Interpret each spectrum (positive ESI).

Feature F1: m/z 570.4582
[57.0705 10] "C4H9+"
[59.0497 5] "C3H7O+"
[71.0861 9] "C5H11+"
[85.1015 6] "C6H13+"
[87.0445 6] "C4H7O2+"
[89.0599 100] "C4H9O2+"
[133.0861 67] "C6H13O3+"
[134.0893 2]
[177.1125 22] "C8H17O4+"
[227.2013 5] "C14H27O2+"
[327.2008 3]
[371.2279 24] "C16H35O9+"
[447.3463 2]
Result: Likely formula C29H60O9 ([M+NH4]+, ion C29H64NO9+). Class: Organooxygen compounds. tR 334 s.
Possible structures for C29H60O9 [M+NH4]+ (probability): CCCCCCCCCCCC(C)OCCOCCOCCOCCOCCOCCOCCOCCO 0.26; CCCCCCCCCCCCCOCCOCCOCCOCCOCCOCCOCCOCCO 0.14; CCCCCCCCCCC(CC)OCCOCCOCCOCCOCCOCCOCCOCCO (in silico) 0.04; CCCCCCC(CCCCCC)OCCOCCOCCOCCOCCOCCOCCOCCO (in silico) 0.03; other 0.53

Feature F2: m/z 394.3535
[57.0705 39] "C4H9+"
[71.0859 37] "C5H11+"
[85.1014 26] "C6H13+"
[89.0599 100]
[99.1170 2]
[107.0704 9] "C4H11O3+"
[133.0861 53]
[151.0968 9] "C6H15O4+"
[177.1125 10]
[184.0735 7]
[195.1229 93] "C8H19O5+"
[196.1263 3]
[264.2690 4] "C18H34N+"
[377.3271 18] "C21H45O5+ (loss of NH3)"
Result: Likely formula C21H44O5 ([M+NH4]+, ion C21H48NO5+). Class: Organooxygen compounds. tR 333 s.
Possible structures for C21H44O5 [M+NH4]+ (probability): 2-[2-[2-(2-tridecoxyethoxy)ethoxy]ethoxy]ethanol, CCCCCCCCCCCCCOCCOCCOCCOCCO 0.30; 2-[2-[2-[2-(11-methyldodecoxy)ethoxy]ethoxy]ethoxy]ethanol, CC(C)CCCCCCCCCCOCCOCCOCCOCCO 0.05; other 0.65

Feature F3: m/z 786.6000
[57.0341 3]
[59.0497 12] "C3H7O+"
[60.0814 2]
[86.0966 11] "C5H12N+"
[117.0912 2]
[125.0000 5] "C2H6O4P+"
[184.0736 100] "C5H15NO4P+"
[185.0771 2]
Result: PC 36:2, C44H84NO8P, [M+H]+; phosphatidylcholine by its class-specific fragments. tR 345 s.

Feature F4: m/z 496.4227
[57.0705 6] "C4H9+"
[59.0497 3]
[71.0860 7] "C5H11+"
[85.1015 5] "C6H13+"
[87.0442 4]
[89.0599 100]
[133.0861 62]
[177.1123 15]
[195.1230 3]
[239.1492 4] "C10H23O6+"
[283.1750 44] "C12H27O7+"
[447.3448 2]
Result: Likely formula C26H54O7 ([M+NH4]+, ion C26H58NO7+). Class: Organooxygen compounds. tR 342 s.
Possible structures for C26H54O7 [M+NH4]+ (probability): 3,6,9,12,15,18-Hexaoxadotriacontan-1-ol, CCCCCCCCCCCCCCOCCOCCOCCOCCOCCOCCO 0.30; CCCCCCCCCCCCC(C)OCCOCCOCCOCCOCCOCCO (in silico) 0.07; other 0.63

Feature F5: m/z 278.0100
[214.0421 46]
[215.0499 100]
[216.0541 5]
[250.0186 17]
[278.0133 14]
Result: Unknown. tR 316 s.

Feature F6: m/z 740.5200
[57.0705 37] "C4H9+"
[59.0497 57] "C3H7O+"
[67.0547 31] "C5H7+"
[69.0703 22] "C5H9+"
[71.0859 28] "C5H11+"
[81.0702 40] "C6H9+"
[91.0543 25] "C7H7+"
[93.0700 20] "C7H9+"
[95.0857 43] "C7H11+"
[119.0855 23] "C9H11+"
[133.1014 20] "C10H13+"
[259.1693 29] "C17H23O2+"
[313.2738 100] "C19H37O3+"
[599.5046 97] "C39H67O4+"
Result: Level 3: PE 36:4 | C41H74NO8P | [M+H]+. Sum composition; the individual chains are not resolved. tR 337 s.

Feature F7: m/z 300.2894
[57.0704 9] "C4H9+"
[62.0605 100] "C2H8NO+"
[69.0702 6] "C5H9+"
[71.0859 8] "C5H11+"
[81.0702 6] "C6H9+"
[83.0858 5] "C6H11+"
[85.0286 11]
[85.1013 5] "C6H13+"
[89.0598 7]
[95.0857 8] "C7H11+"
[217.0470 4]
[282.2791 12] "C18H36NO+ (loss of H2O)"
[283.2624 12] "C18H35O2+ (loss of NH3)"
[300.2893 20] "C18H38NO2+ precursor"
Result: Neutral formula C18H37NO2 ([M+H]+); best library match Palmitoylethanolamide, SMILES CCCCCCCCCCCCCCCC(=O)NCCO. In shorthand, NAE 16:0. The spectrum does not place double bonds or branches. tR 332 s.

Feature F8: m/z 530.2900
[57.0340 38] "C3H5O+"
[67.0547 14] "C5H7+"
[79.0546 11] "C6H7+"
[81.0700 17] "C6H9+"
[91.0543 22] "C7H7+"
[93.0700 18] "C7H9+"
[95.0856 15] "C7H11+"
[103.0391 100] "C4H7O3+"
[105.0700 16] "C8H9+"
[119.0858 22] "C9H11+"
[133.1014 14] "C10H13+"
[157.0491 17] "C7H9O4+"
[203.1805 17] "C15H23+"
[389.2681 37] "C24H37O4+"
Result: The ion is C26H45NO8P+. Class: Glycerophospholipids. tR 308 s.

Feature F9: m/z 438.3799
[57.0704 31] "C4H9+"
[71.0859 33] "C5H11+"
[73.0288 3]
[85.1014 20] "C6H13+"
[89.0599 100]
[99.1169 3]
[107.0703 3]
[133.0861 70]
[151.0967 6] "C6H15O4+"
[177.1122 11]
[195.1229 4] "C8H19O5+"
[239.1492 65] "C10H23O6+"
[421.3528 14] "C23H49O6+ (loss of NH3)"
[422.3581 3]
Result: Likely formula C23H48O6 ([M+NH4]+, ion C23H52NO6+). Class: Organooxygen compounds. tR 332 s.
Possible structures for C23H48O6 [M+NH4]+ (probability): 2-[2-[2-[2-(2-tridecoxyethoxy)ethoxy]ethoxy]ethoxy]ethanol, CCCCCCCCCCCCCOCCOCCOCCOCCOCCO 0.30; other 0.70

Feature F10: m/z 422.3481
[57.0705 53] "C4H9+"
[71.0860 50] "C5H11+"
[73.0288 86] "C3H5O2+"
[85.1014 33] "C6H13+"
[89.0599 90]
[99.1168 4] "C7H15+"
[107.0704 9] "C4H11O3+"
[133.0861 53]
[151.0968 9] "C6H15O4+"
[177.1124 9]
[195.1229 100] "C8H19O5+"
[205.1074 7] "C9H17O5+"
[223.1181 16] "C9H19O6+"
[377.3271 14] "C21H45O5+ (loss of CH3NO)"
Result: Likely formula C22H44O6 ([M+NH4]+, ion C22H48NO6+). Class: Carboxylic acids and derivatives. tR 341 s.
Possible structures for C22H44O6 [M+NH4]+ (probability): CCCCCCCCCCCCCOCCOCCOCCOCCOC=O (in silico) 0.20; other 0.80

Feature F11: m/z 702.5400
[57.0704 8] "C4H9+"
[59.0497 5] "C3H7O+"
[69.0702 6] "C5H9+"
[71.0859 7] "C5H11+"
[81.0702 5] "C6H9+"
[83.0856 5] "C6H11+"
[86.0965 8] "C5H12N+"
[89.0599 14]
[95.0857 7] "C7H11+"
[133.0857 7]
[184.0735 100] "C5H15NO4P+"
[185.0772 6]
[339.2898 32] "C21H39O3+"
[364.2624 11]
Result: The ion is C39H77NO7P+. Class: Glycerophospholipids. tR 329 s.

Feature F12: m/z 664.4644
[57.0704 45] "C4H9+"
[87.0442 22] "C4H7O2+"
[89.0599 100] "C4H9O2+"
[121.0648 19] "C8H9O+"
[131.0704 4] "C6H11O3+"
[133.0860 71] "C6H13O3+"
[147.0803 8] "C10H11O+"
[149.0958 4] "C10H13O+"
[165.0911 12] "C10H13O2+"
[177.1124 19] "C8H17O4+"
[209.1180 4] "C12H17O3+"
[233.1907 26]
[259.1698 13]
[277.2157 31] "C18H29O2+"
Result: Level 3: related to the [M+NH4]+ ion of Nonoxynol-9, CCCCCCCCCc1ccc(OCCOCCOCCOCCOCCOCCOCCOCCOCCO)cc1, with +CH2O (+30.0106 Da). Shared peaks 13, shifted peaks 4. So [M+NH4]+ of C34H62O11. The scaffold is a hypothesis. tR 314 s.

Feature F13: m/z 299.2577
[57.0704 100] "C4H9+"
[67.0548 38] "C5H7+"
[69.0703 62] "C5H9+"
[71.0860 72] "C5H11+"
[81.0701 77] "C6H9+"
[83.0857 65] "C6H11+"
[95.0857 65] "C7H11+"
[97.1013 76] "C7H13+"
[109.1013 49] "C8H13+"
[111.1170 36] "C8H15+"
[123.1169 49] "C9H15+"
[141.1275 57] "C9H17O+"
[217.0468 30]
[245.2269 31] "C18H29+ (loss of 3 H2O)"
Result: The ion is C18H35O3+. Class: Fatty Acyls. tR 327 s.

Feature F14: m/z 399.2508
[55.0549 32] "C4H7+"
[57.0705 81] "C4H9+ from *CCCC"
[59.0497 7] "C3H7O+"
[71.0859 3]
[83.0858 35] "C6H11+"
[85.0286 4]
[98.9844 15] "H4O4P+"
[101.0963 48] "C6H13O+ from *CCOCCCC"
[125.0000 7] "C2H6O4P+"
[143.0106 18] "C2H8O5P+"
[184.0739 6]
[199.0731 100] "C6H16O5P+"
[299.1614 34] "C12H28O6P+ from *OP(=O)(OCCOCCCC)OCCOCCCC"
[399.2498 5] "C18H40O7P+ precursor"
Result: Tri(butoxyethyl)phosphate, CCCCOCCOP(=O)(OCCOCCCC)OCCOCCCC; C18H39O7P, [M+H]+. No standard was run. Class: Organic phosphoric acids and derivatives. tR 318 s.
Possible structures for C18H39O7P [M+H]+ (probability): Tri(butoxyethyl)phosphate, CCCCOCCOP(=O)(OCCOCCCC)OCCOCCCC 0.97; other 0.03

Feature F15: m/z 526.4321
[57.0704 9] "C4H9+"
[71.0859 8] "C5H11+"
[85.1015 4] "C6H13+"
[87.0443 7] "C4H7O2+"
[89.0599 100]
[133.0861 73]
[177.1125 18]
[239.1495 4]
[327.2014 33] "C14H31O8+"
[447.3487 3]
Result: Likely formula C27H56O8 ([M+NH4]+, ion C27H60NO8+). Class: Organooxygen compounds. tR 335 s.
Possible structures for C27H56O8 [M+NH4]+ (probability): CCCCCCCCCCCCCOCCOCCOCCOCCOCCOCCOCCO 0.19; CCCCCCCCCCCC(C)OCCOCCOCCOCCOCCOCCOCCO (in silico) 0.10; other 0.71

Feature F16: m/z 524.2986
[57.0340 6] "C3H5O+"
[57.0704 6] "C4H9+"
[67.0546 7] "C5H7+"
[69.0703 14] "C5H9+"
[81.0701 10] "C6H9+"
[83.0857 13] "C6H11+"
[88.0394 5] "C3H6NO2+"
[95.0856 12] "C7H11+"
[97.1013 10] "C7H13+"
[109.1013 7] "C8H13+"
[121.1013 9] "C9H13+"
[135.1169 7] "C10H15+"
[339.2899 100] "C21H39O3+"
[340.2932 7]
Result: The ion is C24H47NO9P+. Class: Glycerophospholipids. tR 307 s.

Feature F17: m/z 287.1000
[58.0657 4]
[60.0814 11] "C3H10N+"
[83.0856 5] "C6H11+"
[85.0287 100] "C4H5O2+"
[86.0322 7]
[97.1015 6] "C7H13+"
[113.0600 9] "C6H9O2+"
[123.0531 13] "C4H8N2NaO+"
[151.0479 5] "C5H8N2NaO2+"
[152.0319 7] "C5H7NNaO3+"
[169.0584 6] "C5H10N2NaO3+"
[227.1285 9]
[270.0741 15] "C13H13NNaO4+ (loss of NH3)"
[287.1002 81] "C13H16N2NaO4+ precursor"
Result: Phenylacetylglutamine, NC(=O)CCC(NC(=O)Cc1ccccc1)C(=O)O; C13H16N2O4, [M+Na]+. No standard was run. Class: Carboxylic acids and derivatives. tR 336 s.
Possible structures for C13H16N2O4 [M+Na]+ (probability): Phenylacetylglutamine, NC(=O)CCC(NC(=O)Cc1ccccc1)C(=O)O 0.93; other 0.07

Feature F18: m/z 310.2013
[57.0705 7] "C4H9+"
[60.0813 6] "C3H10N+"
[69.0703 6] "C5H9+"
[81.0702 8] "C6H9+"
[83.0857 7] "C6H11+"
[85.0286 100] "C4H5O2+"
[93.0701 6] "C7H9+"
[97.1014 7] "C7H13+"
[121.1013 11] "C9H13+"
[149.0965 6] "C10H13O+"
[215.0495 15]
[250.0181 7]
[251.1277 6] "C14H19O4+ (loss of C3H9N)"
[310.2010 36] "C17H28NO4+ precursor"
Result: Level 3: CAR 10:3 | C17H27NO4 | [M+H]+. tR 340 s.

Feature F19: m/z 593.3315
[180.1021 53] "C10H14NO2+"
[255.2105 2]
[273.1600 4] "C16H21N2O2+"
[301.1543 100] "C17H21N2O3+"
[302.1578 10]
[305.1849 2]
[467.2405 2]
Result: The ion is C33H45N4O6+. Class: Tetrapyrroles and derivatives. tR 322 s.

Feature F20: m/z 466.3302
[57.0705 4] "C4H9+"
[83.0857 4] "C6H11+"
[84.0810 9] "C5H10N+"
[89.0598 6]
[126.0220 8]
[155.0104 8] "C3H8O5P+"
[198.9656 6]
[294.3152 100] "C20H40N+"
[295.3185 9]
[312.3255 46] "C20H42NO+"
[355.0800 6]
[392.2921 6] "C20H43NO4P+ (loss of C3H6O2)"
[448.3190 21] "C23H47NO5P+ (loss of H2O)"
[466.3310 25] "C23H49NO6P+ precursor"
Result: Likely formula C23H48NO6P ([M+H]+, ion C23H49NO6P+). Class: Glycerophospholipids. tR 327 s.

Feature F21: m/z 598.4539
[57.0704 28] "C4H9+"
[71.0859 28] "C5H11+"
[73.0288 100] "C3H5O2+"
[73.0651 4]
[85.1014 20] "C6H13+"
[87.0442 4]
[89.0599 71] "C4H9O2+"
[117.0911 4]
[133.0861 45] "C6H13O3+"
[177.1123 13] "C8H17O4+"
[205.1074 6] "C9H17O5+"
[371.2283 10] "C16H35O9+"
[447.3465 4]
[598.4514 7] "C30H64NO10+ precursor"
Result: Likely formula C30H60O10 ([M+NH4]+, ion C30H64NO10+). tR 339 s.
Possible structures for C30H60O10 [M+NH4]+ (probability): CCCCCCCCCCCCCOCCOCCOCCOCCOCCOCCOCCOCCOC=O (in silico) 0.18; CCCCCCCCCCCCCOCCOCCOCCOCCOCCOCCOCCOCCC(=O)O 0.04; other 0.78

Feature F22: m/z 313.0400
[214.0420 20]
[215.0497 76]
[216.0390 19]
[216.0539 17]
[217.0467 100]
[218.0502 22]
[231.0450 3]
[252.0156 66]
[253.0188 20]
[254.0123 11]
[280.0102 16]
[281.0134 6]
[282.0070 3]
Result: No confident match or formula. tR 318 s.

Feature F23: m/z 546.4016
[57.0706 18] "C4H9+"
[71.0860 40] "C5H11+"
[85.1015 24] "C6H13+"
[89.0599 100]
[121.0650 29] "C8H9O+"
[133.0861 67]
[165.0914 18] "C10H13O2+"
[177.1124 15]
[180.1021 64] "C10H14NO2+"
[181.1054 14]
[247.2051 21] "C17H27O+"
[253.1337 89]
[254.1369 44]
[291.2314 27] "C19H31O2+"
Result: The ion is C29H56NO8+. tR 324 s.

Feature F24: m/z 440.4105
[57.0705 9] "C4H9+"
[62.0606 18] "C2H8NO+"
[71.0860 7] "C5H11+"
[85.0650 10] "C5H9O+"
[87.0443 28] "C4H7O2+"
[89.0598 9]
[102.0915 24] "C5H12NO+"
[123.1169 6] "C9H15+"
[133.0862 6]
[283.2630 59] "C18H35O2+"
[300.2893 14] "C18H38NO2+"
[340.3215 88] "C21H42NO2+"
[341.3250 7]
[440.4103 100] "C27H54NO3+ precursor"
Result: Likely formula C27H53NO3 ([M+H]+, ion C27H54NO3+). tR 330 s.
Possible structures for C27H53NO3 [M+H]+ (probability): CCCCCCCCCCCCCCCC(=O)OCCN1C(C)(C)CC(O)CC1(C)C (in silico) 0.13; other 0.87

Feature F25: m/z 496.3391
[57.0705 9] "C4H9+"
[60.0813 5] "C3H10N+"
[86.0966 19] "C5H12N+"
[89.0599 11]
[104.1071 77] "C5H14NO+"
[121.0648 5] "C8H9O+"
[125.0001 5] "C2H6O4P+"
[133.0862 7]
[184.0735 100] "C5H15NO4P+"
[299.2584 2]
[478.3304 5] "C24H49NO6P+ (loss of H2O)"
[496.3412 16] "C24H51NO7P+ precursor"
Result: LPC 16:0, C24H50NO7P, [M+H]+; lysophosphatidylcholine by its class-specific fragments. tR 309 s.

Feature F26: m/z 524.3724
[57.0704 2]
[60.0812 2]
[69.0704 2]
[83.0858 2]
[86.0967 18] "C5H12N+"
[95.0857 4] "C7H11+"
[104.1071 86] "C5H14NO+"
[125.0002 6] "C2H6O4P+"
[184.0736 100] "C5H15NO4P+"
[327.2867 3]
[339.2903 16] "C21H39O3+"
[506.3613 5] "C26H53NO6P+ (loss of H2O)"
[524.3722 16] "C26H55NO7P+ precursor"
Result: LPC 18:0, C26H54NO7P, [M+H]+; lysophosphatidylcholine by its class-specific fragments. tR 324 s.

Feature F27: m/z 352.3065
[57.0704 37] "C4H9+"
[71.0859 44] "C5H11+"
[83.0857 8] "C6H11+"
[85.1014 42] "C6H13+"
[89.0599 100]
[99.1170 4] "C7H15+"
[107.0705 8] "C4H11O3+"
[133.0861 50]
[141.1637 3]
[151.0966 7] "C6H15O4+"
[177.1125 14]
[195.1228 61] "C8H19O5+"
[335.2790 49] "C18H39O5+ (loss of NH3)"
[336.2801 5]
Result: Likely formula C18H38O5 ([M+NH4]+, ion C18H42NO5+). tR 307 s.
Possible structures for C18H38O5 [M+NH4]+ (probability): 2-[2-[2-(2-decoxyethoxy)ethoxy]ethoxy]ethanol, CCCCCCCCCCOCCOCCOCCOCCO 0.37; 2-[2-[2-[2-(8-methylnonoxy)ethoxy]ethoxy]ethoxy]ethanol, CC(C)CCCCCCCOCCOCCOCCOCCO 0.05; other 0.58

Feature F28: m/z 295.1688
[91.0544 100] "C7H7+"
[105.0337 81] "C7H5O+"
[117.0700 19] "C9H9+"
[129.0701 38] "C10H9+"
[131.0857 67] "C10H11+"
[133.0650 91] "C9H9O+"
[167.0858 14] "C13H11+"
[214.0421 11]
[215.0500 54]
[219.1173 14] "C17H15+ (loss of C3H8O2)"
[235.1121 38] "C17H15O+ (loss of C3H8O)"
[245.1327 13] "C19H17+ (loss of CH6O2)"
[250.0184 19]
[263.1431 18] "C19H19O+ (loss of CH4O)"
Result: Likely formula C20H22O2 ([M+H]+, ion C20H23O2+). tR 321 s.

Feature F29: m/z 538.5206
[81.0700 2]
[82.0654 5] "C5H8N+"
[252.2687 9] "C17H34N+"
[264.2686 100] "C18H34N+"
[265.2722 5]
[281.2949 9]
[282.2784 37] "C18H36NO+"
[283.2827 11]
[299.3053 7]
[300.3085 3]
[520.5065 4]
Result: Fragments are those of a ceramide. Mass fits Cer 18:1;O2/16:0, C34H67NO3, as [M+H]+. Double-bond positions are not determined. tR 337 s.

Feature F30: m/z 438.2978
[57.0705 3]
[69.0703 3]
[81.0702 3] "C6H9+"
[83.0858 4] "C6H11+"
[84.0809 9] "C5H10N+"
[142.0269 3] "C2H9NO4P+"
[155.0105 8] "C3H8O5P+"
[266.2842 100] "C18H36N+"
[267.2874 9]
[284.2946 50] "C18H38NO+"
[285.2984 4]
[364.2622 7] "C18H39NO4P+ (loss of C3H6O2)"
[420.2877 22] "C21H43NO5P+ (loss of H2O)"
[438.2981 28] "C21H45NO6P+ precursor"
Result: [M+H]+ of LPE O-16:1, C21H44NO6P; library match, given at the level the spectrum supports. Double-bond position and branching are not determined. tR 312 s.

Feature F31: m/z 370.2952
[57.0340 6] "C3H5O+"
[57.0704 29] "C4H9+"
[71.0859 61] "C5H11+"
[85.1014 37] "C6H13+"
[89.0599 39]
[93.0699 7] "C7H9+"
[121.0649 79] "C8H9O+"
[133.0860 19]
[139.0753 8] "C8H11O2+"
[147.0809 5] "C10H11O+"
[165.0912 59] "C10H13O2+"
[184.0735 6]
[227.1281 100] "C12H19O4+"
[228.1313 6]
Result: Likely formula C21H36O4 ([M+NH4]+, ion C21H40NO4+). Class: Phenol ethers. tR 326 s.
Possible structures for C21H36O4 [M+NH4]+ (probability): CCCCCCC(C)(C)c1ccc(OCCOCCOCCO)cc1 0.30; other 0.70

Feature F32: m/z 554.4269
[57.0705 37] "C4H9+"
[71.0859 36] "C5H11+"
[73.0288 100] "C3H5O2+"
[73.0652 4] "C4H9O+"
[85.1014 24] "C6H13+"
[89.0599 93] "C4H9O2+"
[99.1168 5] "C7H15+"
[133.0861 66] "C6H13O3+"
[177.1124 18] "C8H17O4+"
[205.1073 6] "C9H17O5+"
[327.2015 25] "C14H31O8+"
[447.3472 5]
[509.4052 5] "C27H57O8+ (loss of CH3NO)"
[554.4269 8] "C28H60NO9+ precursor"
Result: Likely formula C28H56O9 ([M+NH4]+, ion C28H60NO9+). tR 340 s.
Possible structures for C28H56O9 [M+NH4]+ (probability): CCCCCCCCCCCCCC(=O)OCCOCCOCCOCCOCCOCCOCCO 0.15; other 0.85

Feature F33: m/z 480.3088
[55.0548 4] "C4H7+"
[57.0341 5] "C3H5O+"
[57.0705 5] "C4H9+"
[67.0547 6] "C5H7+"
[69.0703 12] "C5H9+"
[81.0701 9] "C6H9+"
[83.0858 11] "C6H11+"
[95.0856 11] "C7H11+"
[97.1013 9] "C7H13+"
[109.1013 6] "C8H13+"
[121.1013 7] "C9H13+"
[135.1170 6] "C10H15+"
[339.2900 100] "C21H39O3+"
[340.2933 10]
Result: Level 3: LPE 18:1 | C23H46NO7P | [M+H]+. tR 309 s.

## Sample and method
Source: Homo sapiens
Instrument: Q Exactive
Sample: method: C18 positive ESI, Q Exactive; clinical group: healthy; extract: methanol; material: urine
Project: Amerindians UrbanizationGradient
